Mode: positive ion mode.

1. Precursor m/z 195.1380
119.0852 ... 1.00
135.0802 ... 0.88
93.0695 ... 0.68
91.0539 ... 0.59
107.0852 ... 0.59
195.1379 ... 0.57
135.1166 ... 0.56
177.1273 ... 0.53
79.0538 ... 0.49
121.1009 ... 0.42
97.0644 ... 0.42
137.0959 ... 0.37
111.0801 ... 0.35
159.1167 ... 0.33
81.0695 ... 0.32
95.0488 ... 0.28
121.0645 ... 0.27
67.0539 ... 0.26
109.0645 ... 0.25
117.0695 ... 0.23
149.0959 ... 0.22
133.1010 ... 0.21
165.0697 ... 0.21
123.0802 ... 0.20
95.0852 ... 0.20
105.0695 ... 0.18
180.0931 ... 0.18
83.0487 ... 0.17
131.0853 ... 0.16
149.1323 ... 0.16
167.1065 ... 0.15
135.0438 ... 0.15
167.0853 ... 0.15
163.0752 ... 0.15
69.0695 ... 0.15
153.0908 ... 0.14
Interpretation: Ion formula C12H19O2+; adduct and structure open. It comes off at 7.0 min.
Peak assignments: 195.1379: C12H19O2+ (precursor); 177.1273: C12H17O+; 167.1065: C10H15O2+; 159.1167: C12H15+; 153.0908: C9H13O2+; 149.1323: C11H17+; 149.0959: C10H13O+; 137.0959: C9H13O+; 135.1166: C10H15+; 135.0802: C9H11O+; 133.1010: C10H13+; 131.0853: C10H11+; 123.0802: C8H11O+; 121.1009: C9H13+; 121.0645: C8H9O+; 119.0852: C9H11+; 117.0695: C9H9+; 111.0801: C7H11O+; 109.0645: C7H9O+; 107.0852: C8H11+; 105.0695: C8H9+; 97.0644: C6H9O+; 95.0852: C7H11+; 95.0488: C6H7O+; 93.0695: C7H9+; 91.0539: C7H7+; 83.0487: C5H7O+; 81.0695: C6H9+; 79.0538: C6H7+; 69.0695: C5H9+; 67.0539: C5H7+

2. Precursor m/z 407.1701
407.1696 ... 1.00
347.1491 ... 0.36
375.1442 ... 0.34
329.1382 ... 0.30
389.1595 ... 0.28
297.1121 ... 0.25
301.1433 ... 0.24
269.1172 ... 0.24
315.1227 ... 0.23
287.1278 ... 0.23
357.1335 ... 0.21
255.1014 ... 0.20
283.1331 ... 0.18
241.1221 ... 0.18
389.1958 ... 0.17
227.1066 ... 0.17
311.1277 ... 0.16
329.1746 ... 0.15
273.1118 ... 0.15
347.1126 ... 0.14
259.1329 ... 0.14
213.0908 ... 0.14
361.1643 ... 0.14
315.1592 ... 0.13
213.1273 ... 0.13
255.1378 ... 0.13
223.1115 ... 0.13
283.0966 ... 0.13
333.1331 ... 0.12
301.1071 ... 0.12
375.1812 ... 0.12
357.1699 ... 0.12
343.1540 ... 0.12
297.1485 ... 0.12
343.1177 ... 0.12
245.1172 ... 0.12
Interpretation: Ion C21H27O8+, likely [M+H]+ of C21H26O8; structure open. It comes off at 7.0 min.
Peak assignments: 407.1696: C21H27O8+ (precursor); 389.1595: C21H25O7+; 375.1442: C20H23O7+; 361.1643: C20H25O6+; 357.1335: C20H21O6+; 347.1491: C19H23O6+; 347.1126: C18H19O7+; 343.1540: C20H23O5+; 343.1177: C19H19O6+; 333.1331: C18H21O6+; 329.1746: C20H25O4+; 329.1382: C19H21O5+; 315.1592: C19H23O4+; 315.1227: C18H19O5+; 311.1277: C19H19O4+; 301.1433: C18H21O4+; 301.1071: C17H17O5+; 297.1485: C19H21O3+; 297.1121: C18H17O4+; 287.1278: C17H19O4+; 283.1331: C18H19O3+; 273.1118: C16H17O4+; 269.1172: C17H17O3+; 259.1329: C16H19O3+; 255.1378: C17H19O2+; 255.1014: C16H15O3+; 245.1172: C15H17O3+; 241.1221: C16H17O2+; 227.1066: C15H15O2+; 223.1115: C16H15O+; 213.1273: C15H17O+; 213.0908: C14H13O2+

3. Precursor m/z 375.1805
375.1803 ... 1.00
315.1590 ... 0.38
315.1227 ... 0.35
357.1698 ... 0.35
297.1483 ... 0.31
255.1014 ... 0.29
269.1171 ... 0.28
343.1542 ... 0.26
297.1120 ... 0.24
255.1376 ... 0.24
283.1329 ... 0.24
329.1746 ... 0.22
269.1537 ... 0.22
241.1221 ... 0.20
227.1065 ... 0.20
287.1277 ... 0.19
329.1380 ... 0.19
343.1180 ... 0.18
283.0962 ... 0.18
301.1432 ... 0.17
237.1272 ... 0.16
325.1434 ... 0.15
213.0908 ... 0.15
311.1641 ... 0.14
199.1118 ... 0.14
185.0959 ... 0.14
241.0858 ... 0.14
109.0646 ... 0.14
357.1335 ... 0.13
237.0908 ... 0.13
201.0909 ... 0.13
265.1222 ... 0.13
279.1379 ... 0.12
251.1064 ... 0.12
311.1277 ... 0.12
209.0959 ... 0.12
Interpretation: Ion formula C21H27O6+; adduct and structure open. It comes off at 7.0 min.
Peak assignments: 375.1803: C21H27O6+ (precursor); 357.1698: C21H25O5+; 343.1542: C20H23O5+; 329.1746: C20H25O4+; 329.1380: C19H21O5+; 325.1434: C20H21O4+; 315.1590: C19H23O4+; 315.1227: C18H19O5+; 311.1641: C20H23O3+; 311.1277: C19H19O4+; 301.1432: C18H21O4+; 297.1483: C19H21O3+; 297.1120: C18H17O4+; 287.1277: C17H19O4+; 283.1329: C18H19O3+; 279.1379: C19H19O2+; 269.1537: C18H21O2+; 269.1171: C17H17O3+; 265.1222: C18H17O2+; 255.1376: C17H19O2+; 255.1014: C16H15O3+; 241.1221: C16H17O2+; 241.0858: C15H13O3+; 237.1272: C17H17O+; 227.1065: C15H15O2+; 213.0908: C14H13O2+; 209.0959: C15H13O+; 201.0909: C13H13O2+; 199.1118: C14H15O+; 185.0959: C13H13O+; 109.0646: C7H9O+

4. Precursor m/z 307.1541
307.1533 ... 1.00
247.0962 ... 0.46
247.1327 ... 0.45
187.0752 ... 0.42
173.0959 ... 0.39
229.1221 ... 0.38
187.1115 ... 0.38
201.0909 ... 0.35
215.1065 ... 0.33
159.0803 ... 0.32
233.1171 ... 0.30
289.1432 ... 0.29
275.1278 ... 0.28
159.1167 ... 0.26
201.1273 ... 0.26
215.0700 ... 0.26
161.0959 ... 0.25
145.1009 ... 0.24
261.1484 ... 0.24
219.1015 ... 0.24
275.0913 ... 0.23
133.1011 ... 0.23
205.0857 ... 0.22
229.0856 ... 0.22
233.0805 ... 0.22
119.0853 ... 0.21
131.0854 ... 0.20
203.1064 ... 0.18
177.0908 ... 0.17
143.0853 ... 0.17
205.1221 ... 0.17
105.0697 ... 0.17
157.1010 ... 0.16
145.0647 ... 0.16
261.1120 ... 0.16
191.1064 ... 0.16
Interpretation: Ion formula C17H23O5+; adduct and structure open. It comes off at 7.0 min.
Peak assignments: 307.1533: C17H23O5+ (precursor); 289.1432: C17H21O4+; 275.1278: C16H19O4+; 261.1484: C16H21O3+; 261.1120: C15H17O4+; 247.1327: C15H19O3+; 247.0962: C14H15O4+; 233.1171: C14H17O3+; 233.0805: C13H13O4+; 229.1221: C15H17O2+; 229.0856: C14H13O3+; 219.1015: C13H15O3+; 215.1065: C14H15O2+; 205.1221: C13H17O2+; 205.0857: C12H13O3+; 203.1064: C13H15O2+; 201.1273: C14H17O+; 201.0909: C13H13O2+; 191.1064: C12H15O2+; 187.1115: C13H15O+; 187.0752: C12H11O2+; 177.0908: C11H13O2+; 173.0959: C12H13O+; 161.0959: C11H13O+; 159.1167: C12H15+; 159.0803: C11H11O+; 157.1010: C12H13+; 145.1009: C11H13+; 145.0647: C10H9O+; 143.0853: C11H11+; 133.1011: C10H13+; 131.0854: C10H11+; 119.0853: C9H11+; 105.0697: C8H9+

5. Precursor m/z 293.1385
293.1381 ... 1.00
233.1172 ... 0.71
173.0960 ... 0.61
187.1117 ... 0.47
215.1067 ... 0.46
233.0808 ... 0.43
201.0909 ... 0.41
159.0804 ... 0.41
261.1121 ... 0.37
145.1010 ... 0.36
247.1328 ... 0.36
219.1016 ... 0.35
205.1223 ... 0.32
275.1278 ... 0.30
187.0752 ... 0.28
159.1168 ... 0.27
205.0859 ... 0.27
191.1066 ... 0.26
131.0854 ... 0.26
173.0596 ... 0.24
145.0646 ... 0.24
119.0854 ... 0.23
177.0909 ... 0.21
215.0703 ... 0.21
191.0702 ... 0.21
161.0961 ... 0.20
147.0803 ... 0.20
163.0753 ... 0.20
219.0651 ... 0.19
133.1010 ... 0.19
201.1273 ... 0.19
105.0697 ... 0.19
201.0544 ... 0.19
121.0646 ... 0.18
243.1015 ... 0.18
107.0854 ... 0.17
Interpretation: Ion formula C16H21O5+; adduct and structure open. It comes off at 7.0 min.
Peak assignments: 293.1381: C16H21O5+ (precursor); 275.1278: C16H19O4+; 261.1121: C15H17O4+; 247.1328: C15H19O3+; 243.1015: C15H15O3+; 233.1172: C14H17O3+; 233.0808: C13H13O4+; 219.1016: C13H15O3+; 219.0651: C12H11O4+; 215.1067: C14H15O2+; 215.0703: C13H11O3+; 205.1223: C13H17O2+; 205.0859: C12H13O3+; 201.1273: C14H17O+; 201.0909: C13H13O2+; 191.1066: C12H15O2+; 191.0702: C11H11O3+; 187.1117: C13H15O+; 187.0752: C12H11O2+; 177.0909: C11H13O2+; 173.0960: C12H13O+; 173.0596: C11H9O2+; 163.0753: C10H11O2+; 161.0961: C11H13O+; 159.1168: C12H15+; 159.0804: C11H11O+; 147.0803: C10H11O+; 145.1010: C11H13+; 145.0646: C10H9O+; 133.1010: C10H13+; 131.0854: C10H11+; 121.0646: C8H9O+; 119.0854: C9H11+; 107.0854: C8H11+; 105.0697: C8H9+

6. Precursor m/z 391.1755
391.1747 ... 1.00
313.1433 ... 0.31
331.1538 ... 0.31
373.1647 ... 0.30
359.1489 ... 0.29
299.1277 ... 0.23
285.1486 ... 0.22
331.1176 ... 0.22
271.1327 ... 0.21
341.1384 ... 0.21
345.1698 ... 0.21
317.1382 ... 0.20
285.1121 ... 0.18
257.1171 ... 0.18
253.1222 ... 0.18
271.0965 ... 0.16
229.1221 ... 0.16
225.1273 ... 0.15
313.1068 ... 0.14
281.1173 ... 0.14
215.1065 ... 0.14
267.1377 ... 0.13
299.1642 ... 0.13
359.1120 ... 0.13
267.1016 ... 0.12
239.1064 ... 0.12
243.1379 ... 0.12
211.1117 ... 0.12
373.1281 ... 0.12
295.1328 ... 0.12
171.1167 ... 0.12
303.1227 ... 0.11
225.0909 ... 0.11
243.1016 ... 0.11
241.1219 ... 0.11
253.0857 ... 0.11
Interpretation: Ion formula C21H27O7+; adduct and structure open. It comes off at 7.0 min.
Peak assignments: 391.1747: C21H27O7+ (precursor); 373.1647: C21H25O6+; 359.1489: C20H23O6+; 345.1698: C20H25O5+; 341.1384: C20H21O5+; 331.1538: C19H23O5+; 331.1176: C18H19O6+; 317.1382: C18H21O5+; 313.1433: C19H21O4+; 313.1068: C18H17O5+; 303.1227: C17H19O5+; 299.1642: C19H23O3+; 299.1277: C18H19O4+; 295.1328: C19H19O3+; 285.1486: C18H21O3+; 285.1121: C17H17O4+; 281.1173: C18H17O3+; 271.1327: C17H19O3+; 271.0965: C16H15O4+; 267.1377: C18H19O2+; 257.1171: C16H17O3+; 253.1222: C17H17O2+; 243.1379: C16H19O2+; 243.1016: C15H15O3+; 241.1219: C16H17O2+; 239.1064: C16H15O2+; 229.1221: C15H17O2+; 225.1273: C16H17O+; 225.0909: C15H13O2+; 215.1065: C14H15O2+; 211.1117: C15H15O+; 171.1167: C13H15+

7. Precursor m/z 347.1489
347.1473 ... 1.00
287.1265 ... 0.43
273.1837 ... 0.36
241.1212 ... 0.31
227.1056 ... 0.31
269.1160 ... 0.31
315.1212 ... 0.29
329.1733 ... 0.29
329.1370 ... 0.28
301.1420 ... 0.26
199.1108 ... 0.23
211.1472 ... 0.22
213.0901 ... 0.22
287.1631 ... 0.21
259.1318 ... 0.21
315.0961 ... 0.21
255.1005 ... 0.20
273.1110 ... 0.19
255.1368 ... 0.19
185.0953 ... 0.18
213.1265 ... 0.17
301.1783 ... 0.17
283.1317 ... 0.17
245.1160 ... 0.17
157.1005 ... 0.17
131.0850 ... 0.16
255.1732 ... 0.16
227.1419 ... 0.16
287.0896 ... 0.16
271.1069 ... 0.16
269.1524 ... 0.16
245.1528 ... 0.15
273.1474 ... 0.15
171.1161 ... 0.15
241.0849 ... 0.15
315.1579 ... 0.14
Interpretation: Ion formula C19H23O6+; adduct and structure open. It comes off at 7.0 min.
Peak assignments: 347.1473: C19H23O6+ (precursor); 329.1370: C19H21O5+; 301.1420: C18H21O4+; 287.1265: C17H19O4+; 283.1317: C18H19O3+; 273.1474: C17H21O3+; 273.1110: C16H17O4+; 269.1524: C18H21O2+; 269.1160: C17H17O3+; 259.1318: C16H19O3+; 255.1368: C17H19O2+; 255.1005: C16H15O3+; 245.1528: C16H21O2+; 245.1160: C15H17O3+; 241.1212: C16H17O2+; 241.0849: C15H13O3+; 227.1419: C16H19O+; 227.1056: C15H15O2+; 213.1265: C15H17O+; 213.0901: C14H13O2+; 211.1472: C16H19+; 199.1108: C14H15O+; 185.0953: C13H13O+; 171.1161: C13H15+; 157.1005: C12H13+; 131.0850: C10H11+

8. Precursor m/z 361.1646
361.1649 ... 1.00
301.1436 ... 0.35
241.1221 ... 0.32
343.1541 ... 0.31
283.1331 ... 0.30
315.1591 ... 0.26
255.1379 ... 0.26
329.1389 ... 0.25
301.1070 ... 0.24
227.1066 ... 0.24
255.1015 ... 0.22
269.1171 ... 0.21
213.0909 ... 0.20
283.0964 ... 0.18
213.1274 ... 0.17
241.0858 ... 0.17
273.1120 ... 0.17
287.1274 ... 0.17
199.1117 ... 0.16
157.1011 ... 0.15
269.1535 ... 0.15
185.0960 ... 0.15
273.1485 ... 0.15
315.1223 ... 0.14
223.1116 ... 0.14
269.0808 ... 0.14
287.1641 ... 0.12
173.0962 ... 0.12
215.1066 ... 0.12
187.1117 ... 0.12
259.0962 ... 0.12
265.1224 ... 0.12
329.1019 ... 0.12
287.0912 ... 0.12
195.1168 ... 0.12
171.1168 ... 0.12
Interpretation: Ion formula C20H25O6+; adduct and structure open. Possibly formed in the source. It comes off at 7.0 min.
Peak assignments: 361.1649: C20H25O6+ (precursor); 343.1541: C20H23O5+; 315.1591: C19H23O4+; 315.1223: C18H19O5+; 301.1436: C18H21O4+; 301.1070: C17H17O5+; 287.1641: C18H23O3+; 287.1274: C17H19O4+; 287.0912: C16H15O5+; 283.1331: C18H19O3+; 283.0964: C17H15O4+; 273.1485: C17H21O3+; 273.1120: C16H17O4+; 269.1535: C18H21O2+; 269.1171: C17H17O3+; 265.1224: C18H17O2+; 259.0962: C15H15O4+; 255.1379: C17H19O2+; 255.1015: C16H15O3+; 241.1221: C16H17O2+; 241.0858: C15H13O3+; 227.1066: C15H15O2+; 223.1116: C16H15O+; 215.1066: C14H15O2+; 213.1274: C15H17O+; 213.0909: C14H13O2+; 199.1117: C14H15O+; 195.1168: C15H15+; 187.1117: C13H15O+; 185.0960: C13H13O+; 173.0962: C12H13O+; 171.1168: C13H15+; 157.1011: C12H13+

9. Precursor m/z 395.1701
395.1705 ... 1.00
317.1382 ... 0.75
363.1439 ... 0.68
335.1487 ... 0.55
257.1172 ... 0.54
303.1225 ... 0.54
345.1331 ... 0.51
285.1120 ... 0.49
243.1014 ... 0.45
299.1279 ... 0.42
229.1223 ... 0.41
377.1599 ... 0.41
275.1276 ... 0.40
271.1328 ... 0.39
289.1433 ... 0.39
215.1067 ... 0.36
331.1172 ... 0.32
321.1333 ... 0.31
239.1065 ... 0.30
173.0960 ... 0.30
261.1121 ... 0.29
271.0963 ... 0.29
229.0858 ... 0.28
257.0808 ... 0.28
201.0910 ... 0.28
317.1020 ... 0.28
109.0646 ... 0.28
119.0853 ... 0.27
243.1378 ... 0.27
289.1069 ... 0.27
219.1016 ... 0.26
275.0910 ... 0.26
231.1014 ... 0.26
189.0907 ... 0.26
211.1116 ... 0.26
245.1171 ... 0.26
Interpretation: Ion C20H27O8+, likely [M+H]+ of C20H26O8; structure open. It comes off at 7.0 min.
Peak assignments: 395.1705: C20H27O8+ (precursor); 377.1599: C20H25O7+; 363.1439: C19H23O7+; 345.1331: C19H21O6+; 335.1487: C18H23O6+; 331.1172: C18H19O6+; 321.1333: C17H21O6+; 317.1382: C18H21O5+; 317.1020: C17H17O6+; 303.1225: C17H19O5+; 299.1279: C18H19O4+; 289.1433: C17H21O4+; 289.1069: C16H17O5+; 285.1120: C17H17O4+; 275.1276: C16H19O4+; 275.0910: C15H15O5+; 271.1328: C17H19O3+; 261.1121: C15H17O4+; 257.1172: C16H17O3+; 245.1171: C15H17O3+; 243.1378: C16H19O2+; 243.1014: C15H15O3+; 231.1014: C14H15O3+; 229.1223: C15H17O2+; 229.0858: C14H13O3+; 219.1016: C13H15O3+; 215.1067: C14H15O2+; 211.1116: C15H15O+; 201.0910: C13H13O2+; 189.0907: C12H13O2+; 173.0960: C12H13O+; 119.0853: C9H11+; 109.0646: C7H9O+

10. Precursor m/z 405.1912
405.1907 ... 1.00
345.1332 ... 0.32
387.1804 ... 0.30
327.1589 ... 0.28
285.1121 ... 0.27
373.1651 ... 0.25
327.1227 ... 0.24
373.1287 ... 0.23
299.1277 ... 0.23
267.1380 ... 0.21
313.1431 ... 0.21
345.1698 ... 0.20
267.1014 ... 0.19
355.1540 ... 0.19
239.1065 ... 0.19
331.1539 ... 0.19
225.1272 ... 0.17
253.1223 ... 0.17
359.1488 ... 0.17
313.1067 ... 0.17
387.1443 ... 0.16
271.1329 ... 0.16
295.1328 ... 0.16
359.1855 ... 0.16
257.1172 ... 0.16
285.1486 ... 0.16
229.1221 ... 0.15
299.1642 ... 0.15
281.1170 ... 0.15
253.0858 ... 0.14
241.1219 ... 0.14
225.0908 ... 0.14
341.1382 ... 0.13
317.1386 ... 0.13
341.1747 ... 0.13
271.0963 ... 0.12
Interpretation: Ion C22H29O7+, likely [M+H]+ of C22H28O7; structure open. It comes off at 7.0 min.
Peak assignments: 405.1907: C22H29O7+ (precursor); 387.1804: C22H27O6+; 373.1651: C21H25O6+; 359.1855: C21H27O5+; 359.1488: C20H23O6+; 355.1540: C21H23O5+; 345.1698: C20H25O5+; 345.1332: C19H21O6+; 341.1747: C21H25O4+; 341.1382: C20H21O5+; 331.1539: C19H23O5+; 327.1589: C20H23O4+; 327.1227: C19H19O5+; 317.1386: C18H21O5+; 313.1431: C19H21O4+; 299.1642: C19H23O3+; 299.1277: C18H19O4+; 295.1328: C19H19O3+; 285.1486: C18H21O3+; 285.1121: C17H17O4+; 271.1329: C17H19O3+; 271.0963: C16H15O4+; 267.1380: C18H19O2+; 257.1172: C16H17O3+; 253.1223: C17H17O2+; 241.1219: C16H17O2+; 239.1065: C16H15O2+; 229.1221: C15H17O2+; 225.1272: C16H17O+; 225.0908: C15H13O2+

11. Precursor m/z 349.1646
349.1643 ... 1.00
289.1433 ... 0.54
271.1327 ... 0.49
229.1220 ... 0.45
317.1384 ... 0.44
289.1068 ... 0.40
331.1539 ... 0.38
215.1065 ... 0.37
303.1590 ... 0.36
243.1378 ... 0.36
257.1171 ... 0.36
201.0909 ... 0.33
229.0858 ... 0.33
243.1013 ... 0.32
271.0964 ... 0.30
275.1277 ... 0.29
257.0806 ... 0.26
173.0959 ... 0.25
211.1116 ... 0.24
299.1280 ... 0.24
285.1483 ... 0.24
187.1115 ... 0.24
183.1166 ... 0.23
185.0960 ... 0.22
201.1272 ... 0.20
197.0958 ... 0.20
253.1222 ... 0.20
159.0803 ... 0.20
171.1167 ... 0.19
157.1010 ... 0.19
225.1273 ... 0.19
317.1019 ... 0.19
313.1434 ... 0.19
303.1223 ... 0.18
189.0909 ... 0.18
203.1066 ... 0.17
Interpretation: Ion formula C19H25O6+; adduct and structure open. It comes off at 7.0 min.
Peak assignments: 349.1643: C19H25O6+ (precursor); 331.1539: C19H23O5+; 317.1384: C18H21O5+; 313.1434: C19H21O4+; 303.1590: C18H23O4+; 303.1223: C17H19O5+; 299.1280: C18H19O4+; 289.1433: C17H21O4+; 289.1068: C16H17O5+; 285.1483: C18H21O3+; 275.1277: C16H19O4+; 271.1327: C17H19O3+; 271.0964: C16H15O4+; 257.1171: C16H17O3+; 253.1222: C17H17O2+; 243.1378: C16H19O2+; 243.1013: C15H15O3+; 229.1220: C15H17O2+; 229.0858: C14H13O3+; 225.1273: C16H17O+; 215.1065: C14H15O2+; 211.1116: C15H15O+; 203.1066: C13H15O2+; 201.1272: C14H17O+; 201.0909: C13H13O2+; 197.0958: C14H13O+; 189.0909: C12H13O2+; 187.1115: C13H15O+; 185.0960: C13H13O+; 183.1166: C14H15+; 173.0959: C12H13O+; 171.1167: C13H15+; 159.0803: C11H11O+; 157.1010: C12H13+

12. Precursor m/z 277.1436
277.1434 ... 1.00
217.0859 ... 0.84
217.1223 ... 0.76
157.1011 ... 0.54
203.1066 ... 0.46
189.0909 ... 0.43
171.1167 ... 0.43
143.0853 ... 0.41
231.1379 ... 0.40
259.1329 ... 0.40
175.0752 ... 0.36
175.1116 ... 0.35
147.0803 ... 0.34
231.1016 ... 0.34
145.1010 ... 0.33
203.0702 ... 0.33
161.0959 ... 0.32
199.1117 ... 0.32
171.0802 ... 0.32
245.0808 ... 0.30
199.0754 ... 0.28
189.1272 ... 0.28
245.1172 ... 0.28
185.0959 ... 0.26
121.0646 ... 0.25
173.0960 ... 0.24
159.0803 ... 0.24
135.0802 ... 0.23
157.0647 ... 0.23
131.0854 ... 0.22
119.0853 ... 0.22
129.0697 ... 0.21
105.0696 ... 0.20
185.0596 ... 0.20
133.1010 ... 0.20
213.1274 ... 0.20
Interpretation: Ion formula C16H21O4+; adduct and structure open. It comes off at 7.0 min.
Peak assignments: 277.1434: C16H21O4+ (precursor); 259.1329: C16H19O3+; 245.1172: C15H17O3+; 231.1379: C15H19O2+; 231.1016: C14H15O3+; 217.1223: C14H17O2+; 217.0859: C13H13O3+; 213.1274: C15H17O+; 203.1066: C13H15O2+; 203.0702: C12H11O3+; 199.1117: C14H15O+; 199.0754: C13H11O2+; 189.1272: C13H17O+; 189.0909: C12H13O2+; 185.0959: C13H13O+; 175.1116: C12H15O+; 175.0752: C11H11O2+; 173.0960: C12H13O+; 171.1167: C13H15+; 171.0802: C12H11O+; 161.0959: C11H13O+; 159.0803: C11H11O+; 157.1011: C12H13+; 157.0647: C11H9O+; 147.0803: C10H11O+; 145.1010: C11H13+; 143.0853: C11H11+; 135.0802: C9H11O+; 133.1010: C10H13+; 131.0854: C10H11+; 129.0697: C10H9+; 121.0646: C8H9O+; 119.0853: C9H11+; 105.0696: C8H9+

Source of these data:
MS platform: Orbitrap Fusion Lumos
Preparation in this study: Solid-phase extracted (PPL) marine DOM and algal extracts, reversed-phase LC-MS/MS in positive mode on Orbitrap Fusion Lumos.
Material: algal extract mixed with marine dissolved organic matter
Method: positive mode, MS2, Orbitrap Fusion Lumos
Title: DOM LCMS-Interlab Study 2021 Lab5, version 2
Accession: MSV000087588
